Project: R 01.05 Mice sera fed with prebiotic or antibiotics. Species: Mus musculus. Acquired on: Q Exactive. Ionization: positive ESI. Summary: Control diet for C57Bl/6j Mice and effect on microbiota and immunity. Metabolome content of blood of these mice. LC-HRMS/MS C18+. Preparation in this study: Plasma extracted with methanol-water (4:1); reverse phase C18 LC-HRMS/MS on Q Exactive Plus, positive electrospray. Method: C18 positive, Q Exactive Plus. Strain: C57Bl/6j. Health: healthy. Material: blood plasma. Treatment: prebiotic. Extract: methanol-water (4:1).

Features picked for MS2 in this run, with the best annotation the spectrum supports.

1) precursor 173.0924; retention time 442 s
strong (>30%): 58.0660 [C3H8N+ loss of C4H5NO3] 102.0556 [C4H8NO2+ loss of C3H5NO] 145.0975 [C6H13N2O2+ loss of CO] 173.0928 [C7H13N2O3+ precursor]
medium (5-30%): 56.0504 [C3H6N+ loss of C4H7NO3] 81.0709 [C6H9+ loss of CH4N2O3] 86.0972 [C5H12N+ loss of C2HNO3] 90.9040 99.0922 [C5H11N2+ loss of C2H2O3] 149.9411 150.0141
Assignment: The ion is C7H13N2O3+. Likely class: Carboxylic acids and derivatives.

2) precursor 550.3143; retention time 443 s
strong (>30%): 60.0817 [C3H10N+] 86.0972 [C5H12N+] 104.1076 [C5H14NO+] 184.0736 [C5H15NO4P+] 550.3145 [C26H49NO9P+ precursor]
medium (5-30%): 71.0738 125.0001 [C2H6O4P+]
weak (<5%): 56.0503 58.0658 69.0911 391.1518
Assignment: The ion is C26H49NO9P+. Likely class: Glycerophospholipids.

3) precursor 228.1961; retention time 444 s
strong (>30%): 55.0552 [C4H7+ loss of C9H19NO2] 67.0551 [C5H7+ loss of C8H19NO2] 69.0707 [C5H9+ loss of C8H17NO2] 81.0707 [C6H9+ loss of C7H17NO2] 83.0863 [C6H11+ loss of C7H15NO2] 95.0862 [C7H11+ loss of C6H15NO2] 109.1017 [C8H13+ loss of C5H13NO2] 175.1487 [C13H19+ loss of 2 H2O + NH3]
medium (5-30%): 55.9353 57.0344 [C3H5O+ loss of C10H21NO] 57.0709 [C4H9+ loss of C9H17NO2] 79.0550 [C6H7+ loss of C7H19NO2] 91.0550 [C7H7+ loss of C6H19NO2] 93.0708 [C7H9+ loss of C6H17NO2] 97.0655 [C6H9O+ loss of C7H17NO] 97.1019 [C7H13+ loss of C6H13NO2] 111.0809 [C7H11O+ loss of C6H15NO] 119.0861 [C9H11+ loss of C4H15NO2] 133.1018 [C10H13+ loss of C3H13NO2] 137.0964 151.1487 [C11H19+ loss of C2H7NO2] 163.9408 181.9518 186.9572 193.1590 [C13H21O+ loss of H2O + NH3] 211.1699 [C13H23O2+ loss of NH3] 228.1964 [C13H26NO2+ precursor]
weak (<5%): 147.1174 [C11H15+ loss of C2H11NO2]
Assignment: The ion is C13H26NO2+.

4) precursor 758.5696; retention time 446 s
strong (>30%): 86.0971 [C5H12N+] 184.0735 [C5H15NO4P+]
medium (5-30%): 60.0816 [C3H10N+] 71.0739 104.1074 [C5H14NO+] 125.0002 [C2H6O4P+] 758.5698 [C42H81NO8P+ precursor]
weak (<5%): 94.9384 98.9844 144.1242 360.7253
Assignment: Fragments are those of a phosphatidylcholine. Mass fits PC 34:2, C42H80NO8P, as [M+H]+.

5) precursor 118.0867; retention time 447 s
strong (>30%): 72.0816 [C4H10N+ loss of CH2O2]
medium (5-30%): 55.0552 [C4H7+ loss of CH5NO2] 118.0871 [C5H12NO2+ precursor]
weak (<5%): 56.0506 66.0001
Assignment: The ion is C5H12NO2+. Likely class: Carboxylic acids and derivatives.
